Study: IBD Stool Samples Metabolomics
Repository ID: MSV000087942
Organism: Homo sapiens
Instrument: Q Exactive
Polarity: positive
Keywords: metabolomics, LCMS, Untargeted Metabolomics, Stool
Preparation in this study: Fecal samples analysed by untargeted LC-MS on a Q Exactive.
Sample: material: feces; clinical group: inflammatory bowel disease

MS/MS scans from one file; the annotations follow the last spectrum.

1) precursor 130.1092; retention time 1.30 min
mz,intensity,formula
60.0561,100,
71.0607,33,C3H7N2+
71.9296,4,
72.9375,12,
78.9973,3,
84.0446,10,
84.0810,5,
85.0511,20,
86.0966,9,
87.0042,10,
88.0870,18,C3H10N3+
88.9527,5,
89.9399,4,
90.9478,5,
97.0077,15,
107.9506,7,
113.0824,10,C4H9N4+
113.9639,18,
120.0239,4,
122.0195,2,
125.9613,7,
130.1091,70,precursor
2) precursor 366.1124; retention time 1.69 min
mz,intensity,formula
72.8793,2,
82.8870,2,
90.9768,5,
91.8876,2,
91.8901,2,
102.9095,2,
113.0349,17,C4H5N2O2+
114.0376,11,C5H8NS+
120.0814,3,
160.0428,100,C6H10NO2S+
161.0464,4,
162.0386,3,
175.0858,2,
181.8976,2,
187.2366,2,
207.0771,3,
211.7675,3,
243.0556,2,
352.4305,2,
3) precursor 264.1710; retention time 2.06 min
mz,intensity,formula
53.9261,3,
55.0547,3,
72.0812,28,C4H10N+
78.9659,3,
84.0809,4,
91.8884,4,
95.0559,3,
109.0649,4,
120.0813,6,C8H10N+
122.0716,56,C6H8N3+
139.0395,5,
144.0480,19,
160.0759,100,C10H10NO+
161.0790,7,
185.0789,3,
202.0870,6,
215.9503,4,
219.1130,34,C12H15N2O2+
219.8228,4,
220.1164,4,
254.7122,3,
256.0337,4,
4) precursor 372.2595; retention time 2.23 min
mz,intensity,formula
72.0811,4,
86.0966,2,
87.0442,4,
89.0598,100,C4H9O2+
90.0632,4,
90.9768,4,
91.8882,3,
91.8907,3,
107.0705,2,
129.1023,2,
133.0863,80,C6H13O3+
134.0899,3,
151.0969,2,
177.1126,25,C8H17O4+
178.1160,3,
195.1234,3,
221.1387,5,
239.1496,5,C10H23O6+
283.1756,5,C12H27O7+
327.2016,67,C14H31O8+
328.2048,12,
372.2586,9,precursor
5) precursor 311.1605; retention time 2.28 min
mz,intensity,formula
55.0548,3,C4H7+
55.9735,1,
59.0496,1,C3H7O+
70.0656,1,C4H8N+
83.0494,1,C5H7O+
84.0808,1,C5H10N+
86.0966,1,C5H12N+
101.0599,3,C5H9O2+
112.0397,1,C5H6NO2+
120.0448,1,C7H6NO+
168.7900,1,
176.0569,3,
193.0980,9,C10H13N2O2+
211.1081,11,C10H15N2O3+
212.1112,1,
223.0761,1,
291.8476,1,
293.1498,6,C15H21N2O4+
295.0930,1,
311.1604,100,precursor
6) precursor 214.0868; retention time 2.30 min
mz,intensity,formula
70.0655,19,
72.0811,3,
83.0856,2,
88.0758,11,
93.0700,2,
105.0700,4,
107.0857,2,
116.0709,29,
130.0654,3,
131.9301,2,
152.0305,2,
154.0654,41,C11H8N+
155.0690,6,
168.0810,100,C12H10N+
169.0843,9,
169.0900,4,
170.0966,5,C12H12N+
172.0760,7,C11H10NO+
196.0763,10,C13H10NO+
197.0807,2,
198.1496,3,
214.0866,29,precursor
7) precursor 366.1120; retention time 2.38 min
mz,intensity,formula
85.0398,1,
113.0347,12,C4H5N2O2+
114.0375,15,C5H8NS+
160.0428,100,C6H10NO2S+
161.0464,6,
162.0387,2,
207.0768,4,C10H11N2O3+
8) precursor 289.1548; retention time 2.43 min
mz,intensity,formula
86.0966,9,C5H12N+
91.8884,9,
95.0858,8,C7H11+
110.0603,21,C6H8NO+
111.0443,10,C6H7O2+
123.0444,57,C7H7O2+
125.0965,20,C8H13O+
139.0395,100,C7H7O3+
147.0445,17,C9H7O2+
148.0756,9,C9H10NO+
151.0393,11,C8H7O3+
152.0709,61,C8H10NO2+
165.0549,17,C9H9O3+
169.0859,9,C9H13O3+
207.0656,15,
213.0916,10,C14H13O2+
219.1384,10,C14H19O2+
237.1489,26,
248.0233,9,
266.0340,9,
272.1279,8,C16H18NO3+
289.1551,25,precursor
9) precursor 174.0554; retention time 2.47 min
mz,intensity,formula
86.0966,7,
87.0442,10,
100.0759,3,
100.1122,21,
101.0599,3,
102.0551,3,
106.9922,8,
120.8729,3,
125.0029,12,
128.0711,3,
128.1074,3,
128.1438,11,
132.0445,5,C8H6NO+
134.0605,24,
139.0755,3,
146.0604,100,C9H8NO+
147.0638,9,
150.0145,4,
151.9378,3,
156.1024,3,
158.0030,5,
174.0555,4,precursor
10) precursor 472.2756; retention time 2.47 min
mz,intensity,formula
69.0339,20,C4H5O+
83.0493,13,C5H7O+
87.0442,52,C4H7O2+
89.0598,100,C4H9O2+
90.0631,6,
95.0493,5,C6H7O+
99.0442,42,C5H7O2+
111.0443,33,C6H7O2+
125.0601,11,C7H9O2+
129.0548,5,C6H9O3+
131.0707,11,C6H11O3+
133.0863,53,C6H13O3+
151.0969,10,C6H15O4+
155.0705,24,C8H11O3+
173.0812,6,C8H13O4+
177.1124,7,C8H17O4+
195.1234,7,C8H19O5+
243.1230,6,C12H19O5+
261.1334,5,
305.1598,6,
455.2491,30,C20H39O11+
456.2522,7,
11) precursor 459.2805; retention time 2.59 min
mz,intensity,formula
73.0651,1,
86.0966,1,
87.0442,7,C4H7O2+
89.0598,100,C4H9O2+ from *CCOCCO
90.0632,5,
103.0392,4,C4H7O3+
107.0704,2,
117.0913,1,
131.0706,3,
133.0863,54,C6H13O3+ from *CCOCCOCCO
134.0894,3,
177.1125,11,C8H17O4+ from *CCOCCOCCOCCO
178.1163,1,
12) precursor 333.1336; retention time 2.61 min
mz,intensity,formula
86.0966,10,
95.0492,5,C6H7O+
123.0443,41,C7H7O2+
124.0480,6,
145.0652,20,C10H9O+
149.0600,100,C9H9O2+
150.0634,10,
158.1284,4,
161.0598,9,C10H9O2+
173.1291,9,
180.0965,4,
187.0758,32,C12H11O2+
188.0800,4,
205.0865,17,C12H13O3+
207.0657,9,C11H11O4+
209.1898,5,
227.1069,6,C15H15O2+
255.1018,11,C16H15O3+
279.1017,50,C18H15O3+
280.1053,9,
297.1125,74,C18H17O4+
298.1160,13,
13) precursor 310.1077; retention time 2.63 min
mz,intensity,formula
295.0842,57,C17H13NO4+•
296.0875,11,
297.0917,1,
310.1076,100,precursor
14) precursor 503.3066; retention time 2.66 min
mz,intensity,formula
59.0497,1,
73.0651,2,
87.0442,9,C4H7O2+
89.0598,100,C4H9O2+ from *CCOCCO
90.0631,4,
103.0391,10,
107.0705,1,C4H11O3+ from *OCCOCCO
109.1014,2,
117.0911,2,C6H13O2+
127.1119,2,
131.0706,4,C6H11O3+
133.0863,56,C6H13O3+ from *CCOCCOCCO
134.0896,3,
147.0655,1,
175.0967,2,C8H15O4+
177.1125,9,C8H17O4+ from *CCOCCOCCOCCO
15) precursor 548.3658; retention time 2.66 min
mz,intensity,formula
73.0651,2,
86.0965,1,
87.0442,10,C4H7O2+
89.0598,100,C4H9O2+
90.0631,4,
91.0755,1,
107.0705,2,
117.0913,1,
131.0706,4,C6H11O3+
133.0863,68,C6H13O3+
134.0895,5,
151.0969,1,
175.0974,2,
177.1126,19,C8H17O4+
178.1158,2,
221.1389,2,
283.1761,2,
415.2563,1,
503.3066,4,C22H47O12+
548.3657,3,precursor
16) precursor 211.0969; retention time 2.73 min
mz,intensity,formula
55.0548,4,
81.0701,2,
83.0494,2,
88.0758,1,
121.0651,2,
123.0443,44,C7H7O2+
124.0478,3,
126.0916,1,
133.0652,1,
137.0601,3,
147.0808,4,C10H11O+
149.0600,80,C9H9O2+
150.0634,7,
151.0757,1,
165.0913,53,C10H13O2+
166.0946,6,
175.0757,8,C11H11O2+
193.0865,100,C11H13O3+
194.0899,12,
194.1182,2,
211.0968,2,precursor
17) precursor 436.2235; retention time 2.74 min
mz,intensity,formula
72.0811,13,C4H10N+
112.1123,3,C7H14N+
133.0652,12,C9H9O+
145.0288,7,C9H5O2+
146.0366,4,
149.0235,5,C8H5O3+
155.1180,4,C8H15N2O+
203.0946,11,C12H13NO2+•
215.0707,3,C13H11O3+
265.0863,17,C17H13O3+
266.0895,4,
271.0968,5,C16H15O4+
290.0811,9,C18H12NO3+
291.0654,13,C18H11O4+
347.1399,10,C21H19N2O3+
348.1234,47,C21H18NO4+
349.1265,14,
362.1394,3,C22H20NO4+
365.1499,4,C21H21N2O4+
418.2137,4,C25H28N3O3+
419.1965,12,C25H27N2O4+
436.2233,100,precursor
18) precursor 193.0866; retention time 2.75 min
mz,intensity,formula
58.0657,3,
87.0442,3,
89.0598,10,
105.0701,3,
119.0494,12,C8H7O+
121.0650,4,
123.0443,56,C7H7O2+
124.0476,4,
128.0196,10,
129.0200,4,
130.0174,3,
133.1016,4,
135.0446,10,C8H7O2+
142.9786,4,
149.0600,100,C9H9O2+
150.0633,11,
165.0913,47,C10H13O2+
166.0947,5,
166.1230,4,
170.9733,4,
175.0757,9,C11H11O2+
193.0866,65,precursor
19) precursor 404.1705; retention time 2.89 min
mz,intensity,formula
121.0651,1,
149.0600,100,C9H9O2+
150.0633,10,
151.0392,2,
165.0549,4,C9H9O3+
177.0549,24,C10H9O3+
178.0584,3,
193.0501,6,C10H9O4+
205.0499,26,C11H9O4+
206.0533,3,
238.1075,12,C12H16NO4+
239.1111,2,
250.1075,24,C13H16NO4+
251.1111,4,
313.1072,9,C18H17O5+
314.1106,2,
341.1022,8,C19H17O6+
342.1058,2,
386.1601,21,C21H24NO6+
387.1635,5,
404.1707,9,precursor
20) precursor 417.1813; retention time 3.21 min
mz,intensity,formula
107.0493,100,C7H7O+
108.0527,8,
130.0655,50,C9H8N+
131.0689,5,
144.0810,2,
146.0605,8,C9H8NO+
188.0711,72,C11H10NO2+
189.0744,9,
200.0712,3,
205.0974,4,C11H13N2O2+
234.0915,10,C16H12NO+
235.0947,2,
236.1073,3,
248.1071,3,
294.1126,81,C18H16NO3+
294.1360,8,
295.1161,17,
296.1182,1,
311.1392,11,C18H19N2O3+
312.1428,3,
400.1547,10,C25H22NO4+
401.1581,3,
21) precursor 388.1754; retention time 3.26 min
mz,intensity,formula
105.0701,2,
133.0652,100,C9H9O+
134.0685,10,
151.0393,2,
163.0392,1,
165.0549,5,C9H9O3+
177.0550,33,C10H9O3+
178.0583,3,
193.0502,9,C10H9O4+
205.0500,38,C11H9O4+
206.0534,4,
238.1076,25,C12H16NO4+
239.1110,3,
250.1076,32,C13H16NO4+
251.1109,5,
297.1124,14,C18H17O4+
298.1161,3,
325.1073,10,C19H17O5+
326.1109,3,
370.1652,23,C21H24NO5+
371.1686,7,
388.1758,10,precursor
22) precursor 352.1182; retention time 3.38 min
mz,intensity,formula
91.8887,1,
107.0494,1,C7H7O+
122.0967,3,C8H12N+
164.1073,1,
182.1181,8,
183.1217,2,
247.1810,1,
307.2018,1,
308.0919,10,C18H14NO4+
308.1279,5,C19H18NO3+
309.0952,3,
309.1317,1,
320.0917,2,C19H14NO4+
322.0717,3,C18H12NO5+
322.1077,2,C19H16NO4+
336.0872,11,C19H14NO5+
336.1231,6,
337.0946,20,C19H15NO5+•
337.1300,8,
338.0980,5,
338.1343,1,
352.1185,100,precursor
23) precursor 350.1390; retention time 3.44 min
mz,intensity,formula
91.8888,1,
99.0443,1,C5H7O2+
148.1124,1,C10H14N+
182.1181,2,
208.1338,2,
226.1443,1,
306.1124,5,C19H16NO3+
307.1162,2,
308.1282,3,C19H18NO3+
316.0972,5,C20H14NO3+
317.1049,14,C20H15NO3+•
318.1093,3,
320.0919,13,C19H14NO4+
321.0954,2,
322.1074,1,C19H16NO4+
334.1078,5,C20H16NO4+
335.1153,14,C20H17NO4+•
336.0877,1,
336.1215,6,
337.0955,1,
337.1314,5,C20H19NO4+•
350.1390,100,precursor
24) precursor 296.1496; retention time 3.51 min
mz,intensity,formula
80.0645,2,
85.0861,2,
87.0442,5,C4H7O2+
105.0700,4,
109.1012,2,
113.0599,16,C6H9O2+
131.0495,4,C9H7O+
133.0653,6,C9H9O+
134.8351,1,
140.0710,2,
149.0600,76,C9H9O2+
150.0632,8,
152.0709,19,C8H10NO2+
153.0742,3,
173.0964,2,
173.9364,2,
199.2407,2,
261.1123,32,C15H17O4+
262.1155,5,
279.1229,100,C15H19O5+
280.1263,18,
281.1282,2,
25) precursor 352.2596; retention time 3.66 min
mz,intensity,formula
55.0548,1,
83.0857,2,
122.0967,21,C8H12N+
123.1001,2,
126.0917,5,C7H12NO+
164.1073,11,C10H14NO+
165.1106,1,
182.1181,100,C10H16NO2+
183.1214,11,
207.0923,1,
247.1806,20,C15H23N2O+
248.1842,4,
289.1913,4,
307.2018,45,C17H27N2O3+
308.2053,9,

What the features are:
1 (130.1092): C4H12N5+; most likely C4H11N5 as [M+H]+. No structure assigned. Confidence 0.97.
2 (366.1124): C16H20N3O5S+; most likely C16H19N3O5S as [M+H]+. No structure assigned. Class: Peptidomimetics.
Possible structures for C16H19N3O5S [M+H]+ (probability): amoxicillin diketopiperazine, CC1(C)SC(C2NC(=O)C(c3ccc(O)cc3)NC2=O)NC1C(=O)O: 18%; other: 82%
3 (264.1710): Ion formula C14H22N3O2+; adduct and structure open. Confidence 0.97.
4 (372.2595): C16H38NO8+; most likely C16H34O8 as [M+NH4]+. No structure assigned. Confidence 0.93.
Possible structures for C16H34O8 [M+NH4]+ (probability): CCOCCOCCOCCOCCOCCOCCOCCO: 20%; other: 80%
5 (311.1605): Ion formula probably C15H23N2O5+. Confidence 0.68.
Possible structures for C15H22N2O5 [M+H]+ (probability): 5-[[3-(4-carboxybutoxy)-2-pyridinyl]amino]pentanoic acid, O=C(O)CCCCNc1ncccc1OCCCCC(=O)O: 31%; O=C(O)CCCCN(CCCCC(=O)O)c1ncccc1O (in silico): 3%; other: 66%
6 (214.0868): Ion formula C13H12NO2+; adduct and structure open. Confidence 1.00.
7 (366.1120): C16H20N3O5S+; most likely C16H19N3O5S as [M+H]+. No structure assigned. Confidence 0.99.
Possible structures for C16H19N3O5S [M+H]+ (probability): amoxicillin diketopiperazine, CC1(C)SC(C2NC(=O)C(c3ccc(O)cc3)NC2=O)NC1C(=O)O: 18%; other: 82%
8 (289.1548): C16H21N2O3+; most likely C16H20N2O3 as [M+H]+. No structure assigned.
9 (174.0554): C10H8NO2+; most likely C10H7NO2 as [M+H]+. No structure assigned. Confidence 0.91.
Possible structures for C10H7NO2 [M+H]+ (probability): 2-quinolinecarboxylic acid, O=C(O)c1ccc2ccccc2n1: 31%; other: 69%
10 (472.2756): C20H42NO11+; most likely C20H38O11 as [M+NH4]+. No structure assigned.
Possible structures for C20H38O11 [M+NH4]+ (probability): OCCOCCOCCOCCOC1COC2C(OCCOCCOCCO)COC12 (in silico): 12%; OCCOCCOCCOCCOC=COC=COCCOCCOCCOCCO (in silico): 3%; other: 85%
11 (459.2805): C20H42O11, seen as [M+H]+; assigned to decaethylene glycol, OCCOCCOCCOCCOCCOCCOCCOCCOCCOCCO.
Possible structures for C20H42O11 [M+H]+ (probability): decaethylene glycol, OCCOCCOCCOCCOCCOCCOCCOCCOCCOCCO: 91%; other: 9%
12 (333.1336): Ion formula C18H21O6+; adduct and structure open.
13 (310.1077): C18H16NO4+; most likely C18H15NO4 as [M+H]+. No structure assigned. Confidence 0.98.
14 (503.3066): undecaethylene glycol, C22H46O12, [M+H]+, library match (level 2). SMILES C(COCCOCCOCCOCCOCCOCCOCCOCCOCCO)OCCO
15 (548.3658): C24H54NO12+; most likely C24H50O12 as [M+NH4]+. No structure assigned. Confidence 0.95.
Possible structures for C24H50O12 [M+NH4]+ (probability): CCOCCOCCOCCOCCOCCOCCOCCOCCOCCOCCOCCO (in silico): 13%; other: 87%
16 (211.0969): C11H15O4+; most likely C11H14O4 as [M+H]+. No structure assigned. Confidence 1.00.
Possible structures for C11H14O4 [M+H]+ (probability): O=C(O)CCCCc1cc(O)cc(O)c1: 42%; 5-34DiHydroxyPhenylValeric acid, O=C(O)CCCCc1ccc(O)c(O)c1: 8%; other: 50%
17 (436.2235): C25H30N3O4+; most likely C25H29N3O4 as [M+H]+. No structure assigned. Confidence 0.94.
Possible structures for C25H29N3O4 [M+H]+ (probability): Cadabicine, O=C1C=Cc2ccc(O)c(c2)Oc2ccc(cc2)C=CC(=O)NCCCNCCCCN1: 28%; O=C1C=Cc2ccc(cc2)Oc2cc(ccc2O)C=CC(=O)NCCCNCCCCN1 (in silico): 8%; other: 64%
18 (193.0866): Ion formula C11H13O3+; adduct and structure open.
19 (404.1705): Ion formula C21H26NO7+; adduct and structure open.
20 (417.1813): C25H25N2O4+; most likely C25H24N2O4 as [M+H]+. No structure assigned. Confidence 0.99.
21 (388.1754): Ion formula probably C21H26NO6+. Confidence 0.79.
22 (352.1182): Ion formula C20H18NO5+; adduct and structure open.
23 (350.1390): Ion formula C21H20NO4+; adduct and structure open. Confidence 1.00.
24 (296.1496): C15H22NO5+; most likely C15H18O5 as [M+NH4]+. No structure assigned. Confidence 0.98.
Possible structures for C15H18O5 [M+NH4]+ (probability): CC(CC(=O)CC(C)c1ccc(C(=O)O)cc1)C(=O)O (in silico): 12%; other: 88%
25 (352.2596): Ion formula probably C19H34N3O3+.
